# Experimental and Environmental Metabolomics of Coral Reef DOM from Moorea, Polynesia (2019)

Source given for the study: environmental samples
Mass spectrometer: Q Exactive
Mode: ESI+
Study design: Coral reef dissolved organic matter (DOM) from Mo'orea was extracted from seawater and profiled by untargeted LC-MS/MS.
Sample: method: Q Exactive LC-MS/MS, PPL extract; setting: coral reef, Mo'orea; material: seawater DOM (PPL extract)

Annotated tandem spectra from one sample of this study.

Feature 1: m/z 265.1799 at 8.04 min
strong (above 40% of base peak): m/z 121.1013
medium (10-40%): m/z 93.0700 [C7H9+] / 99.0442 [C5H7O2+] / 107.0856 [C8H11+] / 119.0857 [C9H11+] / 224.1187 / 229.1589 [C16H21O+] / 247.1693 [C16H23O2+] / 265.1799 [precursor]
weak (below 10%): m/z 81.0701 [C6H9+] / 109.1013 [C8H13+] / 123.0805 / 205.1225 [C13H17O2+] / 247.1330
Call: Ion formula C16H25O3+; adduct and structure open.

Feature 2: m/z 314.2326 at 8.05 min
strong (above 40% of base peak): m/z 133.1012 / 243.1745 [C17H23O+] / 261.1852 [C17H25O2+] / 279.1956 [C17H27O3+]
medium (10-40%): m/z 93.0700 [C7H9+] / 99.0441 [C5H7O2+] / 107.0856 [C8H11+] / 127.0754 [C7H11O2+] / 151.1119 [C10H15O+] / 159.1170 [C12H15+] / 173.1326 / 185.1326 [C14H17+] / 225.1639 [C17H21+] / 297.2061 [C17H29O4+]
Call: C17H32NO4+; most likely C17H28O4 as [M+NH4]+. No structure assigned.

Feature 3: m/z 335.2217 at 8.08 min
strong (above 40% of base peak): m/z 99.0441 [C5H7O2+] / 107.0856 [C8H11+] / 109.0649 [C7H9O+] / 123.0805 / 135.0805 / 149.0962 / 159.1170 [C12H15+] / 177.1275 [C12H17O+] / 189.1275 [C13H17O+] / 217.1589 [C15H21O+] / 241.1588 [C17H21O+] / 281.1902 [C20H25O+] / 299.2004 [C20H27O2+] / 317.2109 [C20H29O3+]
Call: Ion formula C20H31O4+; adduct and structure open.

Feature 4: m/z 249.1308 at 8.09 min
strong (above 40% of base peak): m/z 177.0733 [C11H13S+] / 200.1560 [C15H20+•]
medium (10-40%): m/z 171.1169 [C13H15+] / 173.0962 [C12H13O+] / 185.1325 [C14H17+] / 193.0682 [C11H13OS+] / 205.1046 [C13H17S+] / 249.1299 [precursor]
weak (below 10%): m/z 109.0648 [C7H9O+] / 162.0498 / 176.0655 / 199.1482 / 213.1274 [C15H17O+] / 231.1381
Call: Tentative composition C15H21OS+.

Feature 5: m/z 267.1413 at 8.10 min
strong (above 40% of base peak): m/z 200.1559 [C15H20+•] / 249.1307 [C15H21OS+]
medium (10-40%): m/z 171.1168 [C13H15+] / 177.0733 [C11H13S+] / 185.1325 [C14H17+] / 193.0682 [C11H13OS+] / 205.1045 [C13H17S+]
weak (below 10%): m/z 176.0655 / 191.0890 / 199.1483 / 216.1509 / 218.1666 / 231.1196 / 267.1406 [precursor]
Call: Ion formula C15H23O2S+; adduct and structure open.

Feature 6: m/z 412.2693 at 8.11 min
strong (above 40% of base peak): m/z 109.0649 [C7H9O+] / 237.1486 [C14H21O3+]
medium (10-40%): m/z 99.0441 [C5H7O2+] / 141.0910 [C8H13O2+] / 167.1068 [C10H15O2+]
weak (below 10%): m/z 81.0701 [C6H9+] / 85.0649 [C5H9O+] / 95.0492 [C6H7O+] / 97.0648 [C6H9O+] / 127.0754 [C7H11O2+] / 139.0753 [C8H11O2+] / 149.0961 / 201.1274 [C14H17O+] / 219.1381 [C14H19O2+]
Call: C22H38NO6+; most likely C22H34O6 as [M+NH4]+. No structure assigned.

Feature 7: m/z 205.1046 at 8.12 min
strong (above 40% of base peak): m/z 163.0577 [C10H11S+] / 177.0734 [C11H13S+] / 205.1039 [precursor]
medium (10-40%): m/z 105.0700 [C8H9+] / 145.1012 [C11H13+] / 147.1169 [C11H15+] / 159.1169 [C12H15+] / 162.0499 [C10H10S+•] / 163.1117 / 172.1247 [C13H16+•] / 176.0655 [C11H12S+•] / 187.1119 / 187.1481
weak (below 10%): m/z 119.0856 [C9H11+]
Call: Ion formula C13H17S+; adduct and structure open.

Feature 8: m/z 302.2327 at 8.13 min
strong (above 40% of base peak): m/z 209.1536 [C13H21O2+] / 217.1588 [C15H21O+] / 235.1693 [C15H23O2+] / 253.1799 [C15H25O3+]
medium (10-40%): m/z 85.0649 [C5H9O+] / 95.0855 [C7H11+] / 107.0855 [C8H11+] / 113.0597 [C6H9O2+] / 119.0855 [C9H11+] / 159.1169 [C12H15+] / 191.1429 [C13H19O+] / 199.1481 [C15H19+]
weak (below 10%): m/z 121.1012 / 157.1013 [C12H13+]
Call: Ion formula C16H32NO4+; adduct and structure open.

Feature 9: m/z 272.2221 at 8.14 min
strong (above 40% of base peak): m/z 149.1324 [C11H17+] / 237.1848 [C15H25O2+]
medium (10-40%): m/z 107.0854 [C8H11+] / 121.1011 / 147.1168 [C11H15+] / 151.1116 / 219.1743 [C15H23O+]
weak (below 10%): m/z 93.0698 [C7H9+] / 123.0803 / 135.1167 [C10H15+] / 148.1201 / 165.1273 / 191.1793 [C14H23+] / 254.1650
Call: C15H30NO3+; most likely C15H26O3 as [M+NH4]+. No structure assigned.

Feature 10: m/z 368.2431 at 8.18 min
strong (above 40% of base peak): m/z 172.1333 [C9H18NO2+] / 179.1067 [C11H15O2+] / 197.1172 [C11H17O3+]
medium (10-40%): m/z 93.0699 [C7H9+] / 109.0649 [C7H9O+] / 109.1012 [C8H13+] / 121.0648 [C8H9O+] / 133.1012 / 137.0962 [C9H13O+] / 155.1067 [C9H15O2+] / 161.0962 [C11H13O+] / 173.1176 [C9H17O3+] / 315.1954 [C20H27O3+] / 333.2065 [C20H29O4+]
Call: Ion formula C20H34NO5+; adduct and structure open.

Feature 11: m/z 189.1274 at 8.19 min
strong (above 40% of base peak): m/z 161.0962 [C11H13O+] / 189.1275 [precursor]
medium (10-40%): m/z 133.1013 / 143.0857 [C11H11+] / 156.0935 [C12H12+•] / 160.0884 [C11H12O+•] / 161.1324 [C12H17+] / 171.1169 [C13H15+]
weak (below 10%): m/z 105.0699 [C8H9+] / 119.0856 [C9H11+] / 131.0856 [C10H11+] / 145.1012 [C11H13+] / 147.1168 [C11H15+] / 174.1042
Call: Ion formula C13H17O+; adduct and structure open.

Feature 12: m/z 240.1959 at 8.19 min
strong (above 40% of base peak): m/z 95.0856 [C7H11+] / 187.1483 [C14H19+] / 194.1905 [C13H24N+] / 240.1960 [precursor]
medium (10-40%): m/z 81.0701 [C6H9+] / 83.0857 [C6H11+] / 93.0700 [C7H9+] / 97.1013 [C7H13+] / 107.0856 [C8H11+] / 109.1013 [C8H13+] / 121.1013 / 177.1639 [C13H21+] / 205.1589 [C14H21O+] / 222.1854 [C14H24NO+]
Call: Ion formula C14H26NO2+; adduct and structure open.
Chance of each structure: 14-amino-14-oxotetradecanoic acid, NC(=O)CCCCCCCCCCCCC(=O)O as [M+H-H2O]+ (in silico), p=0.11 | azacyclopentadecane-2,15-dione, O=C1CCCCCCCCCCCCC(=O)N1 as [M+H]+, p=0.09 | 13-cyanotridecanoic acid, N#CCCCCCCCCCCCCC(=O)O as [M+H]+, p=0.05 | something else, p=0.75

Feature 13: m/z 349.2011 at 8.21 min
strong (above 40% of base peak): m/z 165.0912 [C10H13O2+] / 183.1017 [C10H15O3+]
medium (10-40%): m/z 123.0805 / 125.0598 [C7H9O2+] / 203.1433 [C14H19O+] / 331.1910 [C20H27O4+] / 349.2003 [precursor]
weak (below 10%): m/z 93.0700 [C7H9+] / 99.0441 [C5H7O2+] / 137.0963 [C9H13O+] / 145.1013 [C11H13+] / 149.0962 / 167.1068 [C10H15O2+] / 313.1802 [C20H25O3+]
Call: Ion formula C20H29O5+; adduct and structure open.

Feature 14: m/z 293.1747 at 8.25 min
strong (above 40% of base peak): m/z 99.0441 [C5H7O2+] / 111.0805 [C7H11O+] / 135.0805 / 147.0805 [C10H11O+] / 275.1648 [C17H23O3+]
medium (10-40%): m/z 93.0699 [C7H9+] / 107.0855 [C8H11+] / 109.0649 [C7H9O+] / 133.1012 / 157.1012 [C12H13+] / 159.1169 [C12H15+] / 175.1118 [C12H15O+] / 217.1227 [C14H17O2+] / 257.1536 [C17H21O2+]
Call: Ion formula C17H25O4+; adduct and structure open.

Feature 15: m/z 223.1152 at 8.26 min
strong (above 40% of base peak): m/z 163.0577 [C10H11S+] / 172.1247 [C13H16+•] / 177.0733 [C11H13S+] / 223.1151 [precursor]
medium (10-40%): m/z 107.0855 [C8H11+] / 151.0577 [C9H11S+] / 163.1481 [C12H19+] / 176.0655 [C11H12S+•] / 205.1044 [C13H17S+] / 205.1586
weak (below 10%): m/z 135.0804 / 157.1012 [C12H13+] / 187.1481 / 205.1225
Call: Ion formula C13H19OS+; adduct and structure open.

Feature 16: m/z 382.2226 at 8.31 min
strong (above 40% of base peak): m/z 347.1856 [C20H27O5+] / 365.1961 [C20H29O6+]
medium (10-40%): m/z 99.0441 [C5H7O2+] / 109.0649 [C7H9O+] / 139.0754 [C8H11O2+] / 149.0962 / 159.1170 [C12H15+] / 165.0911 [C10H13O2+] / 167.1069 [C10H15O2+] / 181.0860 [C10H13O3+] / 183.1021 [C10H15O3+] / 205.1224 [C13H17O2+] / 311.1646 [C20H23O3+] / 329.1754 [C20H25O4+]
Call: C20H32NO6+; most likely C20H28O6 as [M+NH4]+. No structure assigned.

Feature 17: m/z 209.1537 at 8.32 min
strong (above 40% of base peak): m/z 173.1326 [C13H17+] / 191.1431 [C13H19O+]
medium (10-40%): m/z 93.0699 [C7H9+] / 95.0856 [C7H11+] / 105.0699 [C8H9+] / 107.0856 [C8H11+] / 109.0649 [C7H9O+] / 121.1013 / 131.0856 [C10H11+] / 133.1012 / 145.1013 [C11H13+] / 149.1327 [C11H17+] / 151.1118 [C10H15O+] / 209.1536 [precursor]
Call: Ion formula C13H21O2+; adduct and structure open.

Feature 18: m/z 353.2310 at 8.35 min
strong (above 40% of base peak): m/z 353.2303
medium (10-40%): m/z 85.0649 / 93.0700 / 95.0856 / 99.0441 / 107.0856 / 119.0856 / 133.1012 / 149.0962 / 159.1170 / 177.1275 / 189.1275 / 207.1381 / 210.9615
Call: No confident match or formula.

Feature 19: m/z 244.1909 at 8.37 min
strong (above 40% of base peak): m/z 212.1645 [C12H22NO2+]
medium (10-40%): m/z 149.1326 [C11H17+] / 166.1591 [C11H20N+] / 167.1431 [C11H19O+]
weak (below 10%): m/z 81.0701 [C6H9+] / 83.0857 [C6H11+] / 93.0699 [C7H9+] / 97.0648 [C6H9O+] / 107.0855 [C8H11+] / 121.1012 / 159.1169 [C12H15+] / 177.1274 [C12H17O+] / 184.1697 [C11H22NO+] / 194.1539 [C12H20NO+]
Call: C13H26NO3+; most likely C13H25NO3 as [M+H]+. No structure assigned.

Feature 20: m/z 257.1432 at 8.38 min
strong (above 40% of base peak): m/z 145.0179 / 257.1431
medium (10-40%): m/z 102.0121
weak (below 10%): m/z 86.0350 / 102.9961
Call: C11H21N4OS+; most likely C11H20N4OS as [M+H]+. No structure assigned.

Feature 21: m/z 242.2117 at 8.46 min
strong (above 40% of base peak): m/z 224.2012 [C14H26NO+] / 242.2118 [precursor]
medium (10-40%): m/z 113.0598 [C6H9O2+] / 130.1592 [C8H20N+] / 196.2061 [C13H26N+]
weak (below 10%): m/z 95.0493 [C6H7O+] / 97.0649 / 128.1435 [C8H18N+] / 168.1385 [C10H18NO+]
Call: C14H28NO2+; most likely C14H27NO2 as [M+H]+. No structure assigned.

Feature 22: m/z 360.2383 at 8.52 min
strong (above 40% of base peak): m/z 153.0912 [C9H13O2+] / 171.1018 [C9H15O3+]
medium (10-40%): m/z 111.0805 [C7H11O+]
weak (below 10%): m/z 93.0700 / 95.0492 / 95.0856 / 99.0441 / 107.0855 / 109.0649 / 123.0806 / 167.1069 [C10H15O2+] / 251.1643 / 289.1802 [C18H25O3+]
Call: Tentative composition C18H34NO6+.

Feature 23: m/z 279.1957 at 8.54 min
strong (above 40% of base peak): m/z 95.0856 [C7H11+] / 99.0441 [C5H7O2+] / 113.0961 [C7H13O+] / 123.0805
medium (10-40%): m/z 93.0700 [C7H9+] / 109.0649 [C7H9O+] / 135.0805 / 145.1013 [C11H13+] / 161.1326 [C12H17+] / 165.0911 [C10H13O2+] / 185.1325 [C14H17+] / 203.1432 [C14H19O+] / 243.1745 [C17H23O+] / 261.1851 [C17H25O2+]
Call: Ion formula C17H27O3+; adduct and structure open.

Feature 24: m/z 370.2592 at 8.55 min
strong (above 40% of base peak): m/z 107.0856 [C8H11+] / 140.1071 / 317.2112 [C20H29O3+] / 335.2217 [C20H31O4+] / 353.2327 [C20H33O5+]
medium (10-40%): m/z 93.0700 [C7H9+] / 95.0857 [C7H11+] / 99.0442 [C5H7O2+] / 121.1013 / 133.1013 / 149.0963 / 151.1119 [C10H15O+] / 167.1068 [C10H15O2+] / 299.2008 [C20H27O2+]
Call: Ion formula C20H36NO5+; adduct and structure open.

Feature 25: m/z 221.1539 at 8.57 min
strong (above 40% of base peak): m/z 193.1589 [C13H21O+] / 203.1434 [C14H19O+] / 221.1539 [precursor]
medium (10-40%): m/z 107.0857 [C8H11+] / 119.0857 [C9H11+] / 133.1013 / 137.0963 [C9H13O+] / 145.1014 [C11H13+] / 161.1327 [C12H17+] / 175.1484 [C13H19+]
weak (below 10%): m/z 109.0650 [C7H9O+] / 123.0806 / 163.1120 [C11H15O+] / 185.1327 [C14H17+]
Call: Ion formula C14H21O2+; adduct and structure open.

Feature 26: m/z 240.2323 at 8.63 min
strong (above 40% of base peak): m/z 240.2323 [precursor]
medium (10-40%): m/z 81.0701 [C6H9+] / 95.0856 [C7H11+]
weak (below 10%): m/z 83.0857 [C6H11+] / 93.0700 [C7H9+] / 107.0857 [C8H11+] / 109.1013 [C8H13+] / 121.1013 / 135.1166 / 164.0790 / 183.1742 [C12H23O+] / 187.1484 / 205.1590 / 223.1696
Call: Ion formula C15H30NO+; adduct and structure open.

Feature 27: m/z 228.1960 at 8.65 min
strong (above 40% of base peak): m/z 228.1961 [precursor]
medium (10-40%): m/z 81.0701 [C6H9+] / 95.0856 [C7H11+] / 119.0856 [C9H11+] / 133.1013 / 161.1326 [C12H17+] / 196.1697 [C12H22NO+] / 211.1694 [C13H23O2+]
weak (below 10%): m/z 83.0857 [C6H11+] / 93.0700 [C7H9+] / 105.0700 [C8H9+] / 109.1013 [C8H13+] / 135.1169 [C10H15+] / 179.1432 [C12H19O+]
Call: Ion formula C13H26NO2+; adduct and structure open.

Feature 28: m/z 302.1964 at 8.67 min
strong (above 40% of base peak): m/z 97.1013 [C7H13+] / 101.0598 [C5H9O2+] / 129.0547 [C6H9O3+] / 207.1381 [C13H19O2+] / 225.1487 [C13H21O3+]
medium (10-40%): m/z 85.0649 [C5H9O+] / 111.0805 [C7H11O+] / 179.1431 [C12H19O+] / 189.1275 [C13H17O+] / 235.1695 / 253.1800 / 285.1703 [C15H25O5+]
weak (below 10%): m/z 147.1169 [C11H15+] / 151.1119 [C10H15O+]
Call: C15H28NO5+; most likely C15H24O5 as [M+NH4]+. No structure assigned.

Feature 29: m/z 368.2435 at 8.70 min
strong (above 40% of base peak): m/z 99.0441 [C5H7O2+] / 109.0649 [C7H9O+] / 153.0912 [C9H13O2+] / 315.1955 [C20H27O3+] / 333.2062 [C20H29O4+]
medium (10-40%): m/z 95.0492 [C6H7O+] / 101.0598 [C5H9O2+] / 127.0755 [C7H11O2+] / 151.0755 [C9H11O2+] / 167.1068 [C10H15O2+] / 183.1018 [C10H15O3+] / 205.1225 [C13H17O2+] / 233.1539 [C15H21O2+] / 351.2173 [C20H31O5+]
Call: C20H34NO5+; most likely C20H30O5 as [M+NH4]+. No structure assigned.

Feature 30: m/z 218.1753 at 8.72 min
strong (above 40% of base peak): m/z 156.1385 [C9H18NO+]
medium (10-40%): m/z 100.0758 [C5H10NO+] / 174.1491 [C9H20NO2+]
weak (below 10%): m/z 118.0863 [C5H12NO2+] / 160.1205 / 176.1158 / 183.1019 / 200.1158 / 200.1664 / 218.1751 [precursor]
Call: Ion formula C11H24NO3+; adduct and structure open.

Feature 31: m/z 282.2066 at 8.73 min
strong (above 40% of base peak): m/z 264.1960 [C16H26NO2+]
medium (10-40%): m/z 81.0701 [C6H9+] / 96.0809 [C6H10N+] / 114.0915 [C6H12NO+] / 126.0915 [C7H12NO+] / 151.1119 [C10H15O+] / 247.1696 [C16H23O2+]
weak (below 10%): m/z 95.0856 / 98.0966 [C6H12N+] / 107.0856 / 133.1013 / 236.2010 [C15H26NO+] / 265.1799 / 282.2047 [precursor]
Call: Ion formula C16H28NO3+; adduct and structure open.

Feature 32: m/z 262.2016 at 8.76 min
strong (above 40% of base peak): m/z 156.1385 [C9H18NO+] / 200.1646 [C11H22NO2+]
medium (10-40%): m/z 144.1021 [C7H14NO2+]
weak (below 10%): m/z 88.0394 [C3H6NO2+] / 100.0758 [C5H10NO+] / 115.0755 / 174.1491 / 262.2028 [precursor]
Call: Ion formula C13H28NO4+; adduct and structure open. Class: Carboxylic acids and derivatives.

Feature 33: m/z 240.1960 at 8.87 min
strong (above 40% of base peak): m/z 111.0442 [C6H7O2+] / 130.1592 [C8H20N+]
medium (10-40%): m/z 128.1435 [C8H18N+]
weak (below 10%): m/z 240.1959 [precursor]
Call: C14H26NO2+; most likely C14H25NO2 as [M+H]+. No structure assigned.
Chance of each structure for C14H25NO2 [M+H]+: [5-[(octylamino)methyl]furan-2-yl]methanol, CCCCCCCCNCc1ccc(CO)o1, p=0.45 | [5-[(dibutylamino)methyl]furan-2-yl]methanol, CCCCN(CCCC)Cc1ccc(CO)o1, p=0.24 | [5-[[bis(2-methylpropyl)amino]methyl]furan-2-yl]methanol, CC(C)CN(Cc1ccc(CO)o1)CC(C)C, p=0.04 | something else, p=0.27
